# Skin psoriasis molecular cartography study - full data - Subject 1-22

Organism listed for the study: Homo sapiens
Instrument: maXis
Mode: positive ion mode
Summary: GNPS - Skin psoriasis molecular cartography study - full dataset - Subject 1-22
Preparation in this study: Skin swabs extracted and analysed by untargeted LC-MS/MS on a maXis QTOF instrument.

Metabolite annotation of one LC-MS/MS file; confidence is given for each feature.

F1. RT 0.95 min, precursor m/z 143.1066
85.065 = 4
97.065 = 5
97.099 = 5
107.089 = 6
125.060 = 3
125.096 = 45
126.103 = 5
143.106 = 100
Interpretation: Peaks explained: 125.096 C8H13O+, 97.065 C6H9O+. Ion C8H15O2+, likely [M+H]+ of C8H14O2; structure open.
Structure candidates for C8H14O2 [M+H]+, most likely first: gamma-Octanolactone, CCCCC1CCC(=O)O1 (0.10) | 3,6-Octanedione, CCC(=O)CCC(=O)CC (0.04) | 6-methylheptane-2,5-dione, CC(=O)CCC(=O)C(C)C (0.04) | 3-methylheptane-2,6-dione, CC(=O)CCC(C)C(C)=O (0.03) | 2,5-Octanedione, CCCC(=O)CCC(C)=O (0.03) | something else (0.76)

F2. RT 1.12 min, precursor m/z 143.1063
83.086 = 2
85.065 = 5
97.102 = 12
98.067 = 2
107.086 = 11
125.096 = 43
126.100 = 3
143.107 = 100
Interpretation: Assigned ions: 125.096 C8H13O+, 107.086 C8H11+, 97.102 C7H13+, 85.065 C5H9O+. Ion C8H15O2+, likely [M+H]+ of C8H14O2; structure open.
Structure candidates for C8H14O2 [M+H]+, most likely first: CCCC1CCCC(=O)O1 (0.24) | gamma-Octanolactone, CCCCC1CCC(=O)O1 (0.12) | something else (0.64)

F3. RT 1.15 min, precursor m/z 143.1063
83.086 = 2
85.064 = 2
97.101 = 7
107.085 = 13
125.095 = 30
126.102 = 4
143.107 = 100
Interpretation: Assigned ions: 125.095 C8H13O+, 107.085 C8H11+, 97.101 C7H13+. Ion C8H15O2+, likely [M+H]+ of C8H14O2; structure open.
Structure candidates for C8H14O2 [M+H]+, most likely first: gamma-Octanolactone, CCCCC1CCC(=O)O1 (0.10) | 3,6-Octanedione, CCC(=O)CCC(=O)CC (0.04) | 6-methylheptane-2,5-dione, CC(=O)CCC(=O)C(C)C (0.04) | 3-methylheptane-2,6-dione, CC(=O)CCC(C)C(C)=O (0.03) | 2,5-Octanedione, CCCC(=O)CCC(C)=O (0.03) | something else (0.76)

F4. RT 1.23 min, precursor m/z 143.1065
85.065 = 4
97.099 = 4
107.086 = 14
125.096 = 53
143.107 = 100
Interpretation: Ion C8H15O2+, likely [M+H]+ of C8H14O2; structure open. Likely class: Lactones.
Structure candidates for C8H14O2 [M+H]+, most likely first: CCCC1CCCC(=O)O1 (0.24) | gamma-Octanolactone, CCCCC1CCC(=O)O1 (0.12) | something else (0.64)

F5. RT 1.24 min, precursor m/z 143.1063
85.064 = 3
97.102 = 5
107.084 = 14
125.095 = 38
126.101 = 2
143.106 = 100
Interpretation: Main product ions: 125.095 C8H13O+, 107.084 C8H11+. Ion C8H15O2+, likely [M+H]+ of C8H14O2; structure open. Likely class: Lactones.
Structure candidates for C8H14O2 [M+H]+, most likely first: CCCC1CCCC(=O)O1 (0.24) | gamma-Octanolactone, CCCCC1CCC(=O)O1 (0.12) | something else (0.64)

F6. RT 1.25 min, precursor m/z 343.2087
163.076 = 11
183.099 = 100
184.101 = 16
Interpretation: Main product ions: 183.099 C8H16NaO3+, 163.076 C10H11O2+. Ion formula C16H32NaO6+; adduct and structure open.

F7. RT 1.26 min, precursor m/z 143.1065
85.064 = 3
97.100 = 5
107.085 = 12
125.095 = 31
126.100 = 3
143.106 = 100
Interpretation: Fragments: 125.095 C8H13O+, 107.085 C8H11+, 97.100 C7H13+, 85.064 C5H9O+. Ion C8H15O2+, likely [M+H]+ of C8H14O2; structure open.
Structure candidates for C8H14O2 [M+H]+, most likely first: CCCC1CCCC(=O)O1 (0.23) | gamma-Octanolactone, CCCCC1CCC(=O)O1 (0.12) | something else (0.65)

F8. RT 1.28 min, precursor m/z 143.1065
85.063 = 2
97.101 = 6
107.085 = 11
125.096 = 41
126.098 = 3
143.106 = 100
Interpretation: Assigned ions: 125.096 C8H13O+, 107.085 C8H11+. Ion C8H15O2+, likely [M+H]+ of C8H14O2; structure open.
Structure candidates for C8H14O2 [M+H]+, most likely first: gamma-Octanolactone, CCCCC1CCC(=O)O1 (0.10) | 3,6-Octanedione, CCC(=O)CCC(=O)CC (0.04) | 6-methylheptane-2,5-dione, CC(=O)CCC(=O)C(C)C (0.04) | 3-methylheptane-2,6-dione, CC(=O)CCC(C)C(C)=O (0.03) | 2,5-Octanedione, CCCC(=O)CCC(C)=O (0.03) | something else (0.76)

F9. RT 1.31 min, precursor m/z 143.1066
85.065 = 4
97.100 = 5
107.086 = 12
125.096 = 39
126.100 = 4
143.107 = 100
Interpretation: Assigned ions: 125.096 C8H13O+, 107.086 C8H11+, 97.100 C7H13+. Ion C8H15O2+, likely [M+H]+ of C8H14O2; structure open.
Structure candidates for C8H14O2 [M+H]+, most likely first: gamma-Octanolactone, CCCCC1CCC(=O)O1 (0.10) | 3,6-Octanedione, CCC(=O)CCC(=O)CC (0.04) | 6-methylheptane-2,5-dione, CC(=O)CCC(=O)C(C)C (0.04) | 3-methylheptane-2,6-dione, CC(=O)CCC(C)C(C)=O (0.03) | 2,5-Octanedione, CCCC(=O)CCC(C)=O (0.03) | something else (0.76)

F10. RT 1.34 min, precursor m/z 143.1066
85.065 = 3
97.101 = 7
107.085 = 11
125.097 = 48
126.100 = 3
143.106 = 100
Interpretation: Ion C8H15O2+, likely [M+H]+ of C8H14O2; structure open.
Structure candidates for C8H14O2 [M+H]+, most likely first: gamma-Octanolactone, CCCCC1CCC(=O)O1 (0.10) | 3,6-Octanedione, CCC(=O)CCC(=O)CC (0.04) | 6-methylheptane-2,5-dione, CC(=O)CCC(=O)C(C)C (0.04) | 3-methylheptane-2,6-dione, CC(=O)CCC(C)C(C)=O (0.03) | 2,5-Octanedione, CCCC(=O)CCC(C)=O (0.03) | something else (0.76)

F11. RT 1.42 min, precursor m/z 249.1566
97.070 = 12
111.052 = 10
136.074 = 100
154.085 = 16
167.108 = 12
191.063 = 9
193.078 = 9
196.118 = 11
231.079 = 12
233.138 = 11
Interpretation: Ion formula C12H22N2NaO2+; adduct and structure open. This ion alone may not settle the call.

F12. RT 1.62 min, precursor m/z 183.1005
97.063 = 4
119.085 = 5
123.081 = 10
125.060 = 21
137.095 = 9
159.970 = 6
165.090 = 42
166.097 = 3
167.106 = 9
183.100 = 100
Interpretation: Ion C10H15O3+, likely [M+H]+ of C10H14O3; structure open.

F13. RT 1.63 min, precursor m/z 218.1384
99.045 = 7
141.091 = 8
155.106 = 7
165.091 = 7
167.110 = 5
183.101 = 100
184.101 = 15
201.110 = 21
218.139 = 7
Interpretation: Assigned ions: 183.101 C10H15O3+, 165.091 C10H13O2+, 155.106 C9H15O2+, 141.091 C8H13O2+, 99.045 C5H7O2+. Ion C10H20NO4+, likely [M+NH4]+ of C10H16O4; structure open.
Structure candidates for C10H16O4 [M+NH4]+, most likely first: 6,9-dioxo-decanoic acid, CC(=O)CCC(=O)CCCCC(=O)O (0.32) | 2-[1-(carboxymethyl)cyclohexyl]acetic acid, O=C(O)CC1(CC(=O)O)CCCCC1 (0.05) | something else (0.63)

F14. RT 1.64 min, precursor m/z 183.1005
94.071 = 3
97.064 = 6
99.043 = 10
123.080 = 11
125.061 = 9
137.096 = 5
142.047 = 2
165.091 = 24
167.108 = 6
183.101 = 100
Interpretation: Ion formula C10H15O3+; adduct and structure open.

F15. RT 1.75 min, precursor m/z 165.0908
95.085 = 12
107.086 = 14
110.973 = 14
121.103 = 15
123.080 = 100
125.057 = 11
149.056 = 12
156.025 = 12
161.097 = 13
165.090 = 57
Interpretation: Ion C10H13O2+, likely [M+H]+ of C10H12O2; structure open.

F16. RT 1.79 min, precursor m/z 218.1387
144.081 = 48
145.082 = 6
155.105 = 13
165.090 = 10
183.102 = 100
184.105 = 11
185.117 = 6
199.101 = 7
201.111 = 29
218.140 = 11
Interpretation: Peaks explained: 201.111 C10H17O4+, 183.102 C10H15O3+. Ion C10H20NO4+, likely [M+NH4]+ of C10H16O4; structure open.
Structure candidates for C10H16O4 [M+NH4]+, most likely first: 6,9-dioxo-decanoic acid, CC(=O)CCC(=O)CCCCC(=O)O (0.06) | 2-[1-(carboxymethyl)cyclohexyl]acetic acid, O=C(O)CC1(CC(=O)O)CCCCC1 (0.04) | CC12CCC3(C)C(C)(OOC3(C)O1)O2 (0.04) | something else (0.86)

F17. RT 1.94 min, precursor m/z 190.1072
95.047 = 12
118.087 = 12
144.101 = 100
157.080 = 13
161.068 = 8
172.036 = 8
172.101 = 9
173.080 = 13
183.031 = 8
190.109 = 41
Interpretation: Assigned ions: 173.080 C8H13O4+, 144.101 C7H14NO2+. Ion formula C8H16NO4+; adduct and structure open. Likely class: Carboxylic acids and derivatives.

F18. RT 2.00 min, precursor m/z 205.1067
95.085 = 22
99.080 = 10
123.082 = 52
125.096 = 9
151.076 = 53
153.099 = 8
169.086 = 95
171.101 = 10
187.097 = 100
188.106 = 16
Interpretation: Main product ions: 187.097 C9H15O4+, 169.086 C9H13O3+, 151.076 C9H11O2+, 123.082 C8H11O+, 99.080 C6H11O+, 95.085 C7H11+. Ion C9H17O5+, likely [M+H]+ of C9H16O5; structure open.

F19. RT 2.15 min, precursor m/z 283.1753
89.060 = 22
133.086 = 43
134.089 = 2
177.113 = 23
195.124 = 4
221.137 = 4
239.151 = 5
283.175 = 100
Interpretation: Assigned ions: 177.113 C8H17O4+, 133.086 C6H13O3+. Hexaethylene glycol, C12H26O7, [M+H]+, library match (level 2). SMILES OCCOCCOCCOCCOCCOCCO. Class: Organic oxygen compounds > Organooxygen compounds.

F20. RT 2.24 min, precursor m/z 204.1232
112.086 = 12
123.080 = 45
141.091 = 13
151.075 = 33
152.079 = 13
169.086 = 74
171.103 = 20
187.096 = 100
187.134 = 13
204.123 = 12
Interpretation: Assigned ions: 187.096 C9H15O4+, 169.086 C9H13O3+. Ion formula C9H18NO4+; adduct and structure open.

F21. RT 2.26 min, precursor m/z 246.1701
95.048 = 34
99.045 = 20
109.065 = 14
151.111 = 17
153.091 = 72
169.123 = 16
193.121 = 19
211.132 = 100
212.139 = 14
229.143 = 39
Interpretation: Ion formula C12H24NO4+; adduct and structure open.

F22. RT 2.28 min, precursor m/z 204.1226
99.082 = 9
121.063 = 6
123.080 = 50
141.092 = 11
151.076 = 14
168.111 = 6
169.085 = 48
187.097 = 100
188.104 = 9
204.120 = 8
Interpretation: Fragments: 187.097 C9H15O4+, 169.085 C9H13O3+, 123.080 C8H11O+. Ion formula C9H18NO4+; adduct and structure open.

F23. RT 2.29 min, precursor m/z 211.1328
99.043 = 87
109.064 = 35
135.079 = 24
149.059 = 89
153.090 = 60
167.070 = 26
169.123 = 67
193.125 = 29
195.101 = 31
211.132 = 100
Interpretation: Ion C12H19O3+, likely [M+H]+ of C12H18O3; structure open.

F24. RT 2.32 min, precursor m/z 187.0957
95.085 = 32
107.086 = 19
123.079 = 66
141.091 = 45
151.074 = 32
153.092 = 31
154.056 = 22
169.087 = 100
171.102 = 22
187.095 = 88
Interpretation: Ion formula C9H15O4+; adduct and structure open.

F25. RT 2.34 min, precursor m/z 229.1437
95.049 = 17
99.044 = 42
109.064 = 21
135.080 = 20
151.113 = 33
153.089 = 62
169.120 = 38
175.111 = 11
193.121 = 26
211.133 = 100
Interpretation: Fragments: 211.133 C12H19O3+, 99.044 C5H7O2+. Ion C12H21O4+, likely [M+H]+ of C12H20O4; structure open.

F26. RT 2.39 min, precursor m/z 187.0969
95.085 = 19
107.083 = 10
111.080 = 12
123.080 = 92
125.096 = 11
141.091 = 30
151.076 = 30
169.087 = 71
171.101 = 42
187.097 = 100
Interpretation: Ion formula C9H15O4+; adduct and structure open.

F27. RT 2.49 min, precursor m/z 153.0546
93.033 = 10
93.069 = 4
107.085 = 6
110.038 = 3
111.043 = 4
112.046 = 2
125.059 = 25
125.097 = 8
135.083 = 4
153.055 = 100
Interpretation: Ion C8H9O3+, likely [M+H]+ of C8H8O3; structure open.
Structure candidates for C8H8O3 [M+H]+, most likely first: 4-methoxy-3-methylcyclohexa-3,5-diene-1,2-dione, COC1=C(C)C(=O)C(=O)C=C1 (0.12) | 3-Hydroxyphenylacetic acid, O=C(O)Cc1cccc(O)c1 (0.06) | Vanillin, COc1cc(C=O)ccc1O (0.06) | something else (0.76)

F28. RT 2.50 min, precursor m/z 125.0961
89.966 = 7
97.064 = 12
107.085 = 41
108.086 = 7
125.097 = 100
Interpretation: Ion C8H13O+, likely [M+H]+ of C8H12O; structure open.

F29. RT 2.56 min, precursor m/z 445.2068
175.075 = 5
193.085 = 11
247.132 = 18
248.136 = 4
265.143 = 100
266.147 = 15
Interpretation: C21H32O10, [M+H]+, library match (level 2). SMILES CC(C=CC1(O)C2(C)COC1(C)CC(OC1OC(CO)C(O)C(O)C1O)C2)=CC(=O)O Stereochemistry is not determined.

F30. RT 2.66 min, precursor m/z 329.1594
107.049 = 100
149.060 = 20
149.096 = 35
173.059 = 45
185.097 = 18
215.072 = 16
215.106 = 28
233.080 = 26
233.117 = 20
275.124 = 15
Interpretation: Ion C16H25O7+, likely [M+H]+ of C16H24O7; structure open.
Structure candidates for C16H24O7 [M+H]+, most likely first: Rhododendrin, CC(CCc1ccc(O)cc1)OC1OC(CO)C(O)C(O)C1O (0.24) | CC(O)CCc1ccc(OC2OC(CO)C(O)C(O)C2O)cc1 (0.03) | something else (0.73)

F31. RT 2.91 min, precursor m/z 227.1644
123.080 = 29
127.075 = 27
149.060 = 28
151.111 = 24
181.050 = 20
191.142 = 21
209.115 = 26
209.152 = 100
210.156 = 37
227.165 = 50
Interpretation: Ion formula C13H23O3+; adduct and structure open.

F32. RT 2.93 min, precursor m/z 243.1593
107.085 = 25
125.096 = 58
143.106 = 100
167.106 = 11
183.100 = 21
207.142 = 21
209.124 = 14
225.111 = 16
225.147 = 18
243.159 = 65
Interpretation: Ion formula C13H23O4+; adduct and structure open.

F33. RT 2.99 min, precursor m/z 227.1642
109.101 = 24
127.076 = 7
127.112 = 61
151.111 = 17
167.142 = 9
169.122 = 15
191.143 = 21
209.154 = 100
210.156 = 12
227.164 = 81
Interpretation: Ion formula C13H23O3+; adduct and structure open.

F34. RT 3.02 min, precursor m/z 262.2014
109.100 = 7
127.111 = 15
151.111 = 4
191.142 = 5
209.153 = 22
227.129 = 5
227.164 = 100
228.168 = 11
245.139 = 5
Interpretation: Ion C13H28NO4+, likely [M+NH4]+ of C13H24O4; structure open.

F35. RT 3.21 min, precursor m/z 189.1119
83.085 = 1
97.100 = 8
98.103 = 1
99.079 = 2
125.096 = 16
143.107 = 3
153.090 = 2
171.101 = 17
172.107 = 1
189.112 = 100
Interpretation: [M+H]+ of Azelaic acid (C9H16O4); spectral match. O=C(O)CCCCCCCC(=O)O. (Fatty Acyls)

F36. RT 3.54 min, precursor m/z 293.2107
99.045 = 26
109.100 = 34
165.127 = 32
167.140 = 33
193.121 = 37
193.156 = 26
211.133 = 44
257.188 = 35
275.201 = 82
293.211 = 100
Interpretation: Ion formula C18H29O3+; adduct and structure open.

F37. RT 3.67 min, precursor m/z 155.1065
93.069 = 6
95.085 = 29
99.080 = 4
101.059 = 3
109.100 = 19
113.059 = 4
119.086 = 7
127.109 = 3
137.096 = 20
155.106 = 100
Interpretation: Ion formula C9H15O2+; adduct and structure open.

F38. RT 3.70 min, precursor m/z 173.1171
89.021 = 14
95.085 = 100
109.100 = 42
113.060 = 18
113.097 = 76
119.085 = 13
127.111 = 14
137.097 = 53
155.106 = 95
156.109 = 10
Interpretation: Ion C9H17O3+, likely [M+H]+ of C9H16O3; structure open.
